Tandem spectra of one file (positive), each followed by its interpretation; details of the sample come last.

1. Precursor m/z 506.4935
80.9468[3%]
82.0637[4%]
101.0894[3%]
133.0838[4%]
236.2369[4%] (C16H30N+)
238.2560[6%]
250.2521[100%] (C17H32N+)
251.2551[32%]
252.2657[3%]
264.2663[14%]
265.2677[8%]
268.2634[7%] (C17H34NO+)
270.9969[6%]
282.2827[4%]
283.1736[3%]
380.1507[4%]
386.2217[4%]
389.2308[4%]
399.2350[4%]
462.1450[3%]
466.9648[4%]
488.4863[7%]
489.4991[10%]
503.2899[18%]
503.3530[5%]
504.2884[20%]
504.3710[5%]
506.4936[55%] (precursor)
Call: Composition C33H64NO2+; not identified further. Likely class: Sphingolipids. tR 580 s.

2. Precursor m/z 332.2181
86.0959[73%] (C5H12N+)
88.0379[7%]
95.0606[7%] (C5H7N2+)
124.0208[7%]
133.1057[7%]
139.0401[9%]
144.0806[7%] (C10H10N+)
151.0921[6%]
160.1337[28%]
171.1509[8%]
185.1329[13%]
185.1638[38%] (C10H21N2O+)
186.1249[16%]
186.1667[19%]
201.1295[18%]
213.1597[100%] (C11H21N2O2+)
219.1367[27%] (C14H19O2+)
222.1637[8%]
223.1106[10%]
236.1013[11%]
243.1357[7%]
251.1262[8%]
290.2262[7%]
302.1090[9%]
308.1670[8%]
314.2097[9%]
315.1931[7%]
332.2182[10%] (precursor)
Call: Composition C15H30N3O5+; not identified further. tR 144 s.
Chance of each structure for C15H29N3O5 [M+H]+: Leu-Val-Thr, CC(C)CC(N)C(=O)NC(C(=O)NC(C(=O)O)C(C)O)C(C)C, p=6% | Marimastat, CNC(=O)C(NC(=O)C(CC(C)C)C(O)C(=O)NO)C(C)(C)C, p=4% | Ile-Val-Thr, CCC(C)C(N)C(=O)NC(C(=O)NC(C(=O)O)C(C)O)C(C)C, p=3% | not listed, p=87%

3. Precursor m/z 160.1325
86.0536[3%]
86.0780[3%]
86.0949[10%]
87.0801[7%] (C5H11O+ (C3H7NO lost))
87.1016[3%]
100.0745[3%] (C5H10NO+ (C3H8O lost))
104.0688[3%]
104.1060[33%] (C5H14NO+ (C3H4O lost))
114.9693[4%]
121.0277[4%]
125.0952[3%] (C8H13O+ (H2O + NH3 lost))
127.0674[2%]
128.9492[3%]
131.0873[3%]
132.0822[3%]
135.9473[2%]
141.9578[2%]
142.1224[37%] (C8H16NO+ (H2O lost))
143.0723[3%]
143.1068[6%] (C8H15O2+ (NH3 lost))
153.9517[4%]
157.0760[2%]
160.1330[100%] (precursor)
Call: Composition C8H18NO2+; not identified further. tR 144 s.

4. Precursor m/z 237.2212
83.0067[3%]
83.0853[10%] (C6H11+)
93.0690[6%] (C7H9+)
95.0845[5%] (C7H11+)
97.1001[8%] (C7H13+)
99.0802[7%] (C6H11O+)
100.1150[3%]
107.0851[5%] (C8H11+)
108.0865[5%]
109.1043[6%]
111.0773[3%]
111.1102[4%]
121.1023[8%]
123.1167[17%] (C9H15+)
124.1200[4%]
135.1156[12%] (C10H15+)
149.1337[8%]
151.1485[3%]
163.1454[8%]
167.1447[5%]
171.0174[6%]
177.1649[7%]
178.0777[3%]
180.1728[3%]
204.0892[4%]
215.7548[4%]
219.2089[39%] (C16H27+ (H2O lost))
237.2209[100%] (precursor)
Call: Composition C16H29O+; not identified further. tR 355 s.
Chance of each structure for C16H28O [M+H]+: Ambroxide, CC1(C)CCCC2(C)C1CCC1(C)OCCC12, p=11% | not listed, p=89%

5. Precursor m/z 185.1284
83.0830[12%]
102.9677[4%]
109.0764[4%] (C6H9N2+ (C3H8O2 lost))
113.0717[3%]
116.9727[4%]
117.9511[4%]
117.9829[3%]
124.0744[5%] (C7H10NO+ (C2H7NO lost))
125.0931[5%]
125.8570[3%]
125.9804[5%]
126.0906[95%] (C7H12NO+ (C2H5NO lost))
127.0901[4%]
136.9533[8%]
138.0507[6%]
149.0073[4%]
154.1255[5%]
156.9694[4%]
159.0937[5%]
161.0589[4%]
162.9688[4%]
168.1018[9%] (C9H14NO2+ (NH3 lost))
175.1184[3%]
176.9936[4%]
185.1291[100%] (precursor)
Call: C9H17N2O2+; most likely C9H16N2O2 as [M+H]+. No structure assigned. tR 157 s.

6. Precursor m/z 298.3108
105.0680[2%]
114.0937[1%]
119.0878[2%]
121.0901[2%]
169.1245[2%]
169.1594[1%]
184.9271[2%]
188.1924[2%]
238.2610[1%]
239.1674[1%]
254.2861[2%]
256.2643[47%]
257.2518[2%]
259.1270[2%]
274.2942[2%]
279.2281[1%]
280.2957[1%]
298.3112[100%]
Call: Not annotated. tR 480 s.

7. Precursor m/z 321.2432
105.0685[3%]
107.0871[3%]
121.1012[5%] (C9H13+)
125.0927[6%]
133.1030[6%]
135.1169[5%] (C10H15+)
137.1340[3%]
147.1121[6%]
149.1359[3%]
159.1165[3%]
163.1128[5%]
173.1333[5%]
187.1498[3%]
189.1638[3%]
213.1002[3%]
252.1410[3%]
275.2324[18%]
277.2440[3%]
285.2203[3%]
295.2327[4%]
299.1485[6%]
301.2172[4%]
303.2307[100%] (C20H31O2+ (H2O lost))
304.2306[10%]
305.2474[5%]
319.2238[7%]
319.3011[4%]
321.2419[27%] (precursor)
Call: Composition C20H33O3+; not identified further. tR 311 s.

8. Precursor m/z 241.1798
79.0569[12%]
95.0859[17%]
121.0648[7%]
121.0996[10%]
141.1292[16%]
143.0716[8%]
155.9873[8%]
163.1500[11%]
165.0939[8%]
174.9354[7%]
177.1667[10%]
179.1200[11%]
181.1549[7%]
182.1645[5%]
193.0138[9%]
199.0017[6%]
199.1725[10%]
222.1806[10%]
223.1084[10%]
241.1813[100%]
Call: Not annotated. tR 302 s.

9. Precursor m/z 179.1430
81.0688[2%] (C6H9+ (C6H10O lost))
85.0652[3%] (C5H9O+ (C7H10 lost))
91.0548[2%] (C7H7+ (C5H12O lost))
95.0856[8%] (C7H11+ (C5H8O lost))
97.0613[3%]
107.0840[3%]
109.0667[3%]
109.1021[2%]
115.0552[2%]
119.0500[2%]
119.0844[6%] (C9H11+ (C3H8O lost))
120.0546[3%]
122.1025[6%]
133.1013[4%] (C10H13+ (C2H6O lost))
135.1160[15%] (C10H15+ (C2H4O lost))
137.0919[3%]
140.9483[2%]
155.9754[2%]
161.1316[34%] (C12H17+ (H2O lost))
162.1312[2%]
170.0489[5%]
172.9487[2%]
176.0948[3%]
179.1419[100%] (precursor)
Call: Composition C12H19O+; not identified further. tR 351 s.
Chance of each structure for C12H18O [M+H]+: 2-cyclohexylidenecyclohexan-1-one, O=C1CCCCC1=C1CCCCC1, p=16% | C=CC1(C)C(=C)OC2CCCCC21, p=8% | Geijerone, C=CC1(C)CCC(=O)CC1C(=C)C, p=6% | not listed, p=70%

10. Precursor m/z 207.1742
81.0704[3%] (C6H9+)
85.0627[2%]
93.0681[4%]
95.0849[10%] (C7H11+)
97.0641[3%] (C6H9O+)
107.0854[5%] (C8H11+)
109.0993[11%]
111.0807[3%] (C7H11O+ (C7H12 lost))
119.0812[2%]
121.1001[5%] (C9H13+ (C5H10O lost))
123.0849[3%]
123.1172[19%] (C9H15+ (C5H8O lost))
124.1201[2%]
133.1020[12%]
134.1033[5%]
135.1167[5%] (C10H15+ (C4H8O lost))
137.0971[4%]
137.1330[2%]
138.0970[2%]
147.1141[4%]
149.1329[6%]
151.1118[2%] (C10H15O+ (C4H8 lost))
161.1328[4%] (C12H17+ (C2H6O lost))
163.1478[2%] (C12H19+ (C2H4O lost))
165.1113[4%]
189.1637[45%] (C14H21+ (H2O lost))
190.1677[2%]
207.1736[100%] (precursor)
Call: Composition C14H23O+; not identified further. This ion alone may not settle the call. tR 310 s.

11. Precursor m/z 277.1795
83.0203[5%]
104.0528[6%]
109.0602[8%]
111.0413[12%]
117.9976[5%]
119.0811[7%]
123.0835[5%]
131.0865[10%]
133.1040[11%]
135.1151[6%]
137.0599[100%] (C8H9O2+)
146.1008[7%]
149.1304[6%]
165.0928[8%]
177.0874[5%]
182.1682[6%]
195.1577[6%]
203.1758[11%]
204.1781[5%]
206.1985[7%]
220.1292[6%]
231.1735[6%] (C16H23O+ (CH2O2 lost))
234.9518[7%]
249.1861[15%]
254.1528[6%]
259.2279[6%]
265.1189[5%]
277.1772[38%] (precursor)
Call: Composition C17H25O3+; not identified further. tR 292 s.

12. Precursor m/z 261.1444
84.0444[15%] (C4H6NO+)
86.0962[46%] (C5H12N+)
87.0996[2%]
102.0531[2%]
130.0495[18%] (C5H8NO3+)
131.0506[2%]
132.1016[88%] (C6H14NO2+)
133.1045[7%]
160.0616[2%]
170.1156[3%]
198.1138[12%]
199.1165[2%]
243.1332[3%] (C11H19N2O4+ (H2O lost))
244.1187[21%]
245.1208[4%]
261.1430[100%] (precursor)
Call: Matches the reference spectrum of gamma-Glutamylleucine. Formula C11H20N2O5, ion [M+H]+, structure CC(C)CC(N=C(O)CCC(N)C(=O)O)C(=O)O. Isomers are not excluded. Compound class: Organic acids and derivatives / Carboxylic acids and derivatives. tR 142 s.

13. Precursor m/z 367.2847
119.0864[8%]
121.0656[8%]
135.1174[9%]
137.1262[8%]
139.0744[7%] (C8H11O2+)
151.1091[18%]
159.1186[7%]
161.1301[8%]
163.1178[12%]
167.1432[9%] (C11H19O+)
179.1438[18%]
191.1472[15%]
209.1649[8%]
220.1760[10%]
244.1751[7%]
251.1977[10%]
293.2102[13%] (C18H29O3+ (C4H10O lost))
293.2839[11%]
303.2709[24%]
321.2837[12%]
331.2608[42%] (C22H35O2+ (2 H2O lost))
348.3256[7%]
349.2736[100%] (C22H37O3+ (H2O lost))
350.2801[29%] (C22H38O3+•)
350.3319[8%]
351.2807[8%]
365.3496[10%]
367.2841[85%] (precursor)
Call: Composition C22H39O4+; not identified further. tR 476 s.

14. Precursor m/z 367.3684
83.0871[1%]
86.0963[22%] (C5H12N+)
87.0908[2%] (C4H11N2+)
95.0847[1%] (C7H11+)
97.0984[1%]
103.1227[3%] (C5H15N2+)
106.0871[1%]
109.1009[1%] (C8H13+)
161.1250[1%]
186.9959[1%]
242.2854[1%]
252.1141[1%]
253.1423[1%]
263.2027[3%]
265.2595[3%]
319.1615[2%]
325.2721[1%]
331.2729[1%]
339.1675[1%]
342.1762[1%]
347.1777[1%]
350.3397[12%] (C23H44NO+ (NH3 lost))
351.3456[3%]
352.3521[3%]
357.6558[1%]
365.1317[1%]
365.3479[1%]
367.3685[100%] (precursor)
Call: C23H47N2O+; most likely C23H46N2O as [M+H]+. No structure assigned. Likely class: Fatty Acyls. tR 424 s.

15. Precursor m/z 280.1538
81.0698[8%] (C6H9+)
87.0438[5%] (C4H7O2+)
91.0514[4%]
100.0802[4%]
111.1154[3%]
119.0474[10%]
123.0439[14%] (C7H7O2+)
136.0737[57%]
137.0771[11%]
143.0805[4%]
147.0429[6%] (C9H7O2+)
164.1194[5%]
165.0548[16%] (C9H9O3+)
166.0591[16%]
178.0816[4%]
182.0809[100%] (C9H12NO3+ (C6H10O lost))
183.0846[18%]
189.0141[4%]
233.1619[4%]
235.1880[4%]
235.8887[4%]
251.0752[4%]
254.1922[3%]
262.0962[5%]
263.1263[5%] (C15H19O4+ (NH3 lost))
265.1908[5%]
270.1637[4%]
274.0976[4%]
Call: Composition C15H22NO4+; not identified further. Likely class: Carboxylic acids and derivatives. tR 217 s.

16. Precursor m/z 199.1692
81.0690[12%] (C6H9+)
83.0843[19%] (C6H11+)
85.0640[4%] (C5H9O+)
85.0998[4%] (C6H13+)
93.0683[3%]
95.0849[5%] (C7H11+)
97.0636[12%] (C6H9O+)
97.1003[19%] (C7H13+)
99.0781[4%]
101.0599[6%] (C5H9O2+ (C7H14 lost))
107.0855[12%] (C8H11+ (C4H12O2 lost))
109.1001[4%]
111.0805[14%] (C7H11O+ (C5H12O lost))
111.1179[4%]
115.0744[8%] (C6H11O2+ (C6H12 lost))
115.1120[3%]
121.0998[10%] (C9H13+ (C3H10O2 lost))
123.1163[6%] (C9H15+ (C3H8O2 lost))
125.0956[11%] (C8H13O+ (C4H10O lost))
129.0912[10%] (C7H13O2+ (C5H10 lost))
139.1102[11%] (C9H15O+ (C3H8O lost))
139.1472[6%] (C10H19+ (C2H4O2 lost))
143.1060[6%] (C8H15O2+ (C4H8 lost))
163.1473[100%] (C12H19+ (2 H2O lost))
164.1525[7%]
181.1586[96%] (C12H21O+ (H2O lost))
182.1618[8%]
199.1693[27%] (precursor)
Call: Composition C12H23O2+; not identified further. Likely class: Lactones. tR 303 s.

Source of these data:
Organism or sample type: Homo sapiens
MS platform: maXis impact HD
Study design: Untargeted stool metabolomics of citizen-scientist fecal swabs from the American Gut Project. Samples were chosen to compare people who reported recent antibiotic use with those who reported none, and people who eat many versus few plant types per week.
Extract: 90% ethanol-water
Method: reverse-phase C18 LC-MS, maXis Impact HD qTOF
Material: stool (fecal swab)
Study: American Gut Phase 1 - Metabolomics
Tags: human, stool, fecal, metabolome
Repository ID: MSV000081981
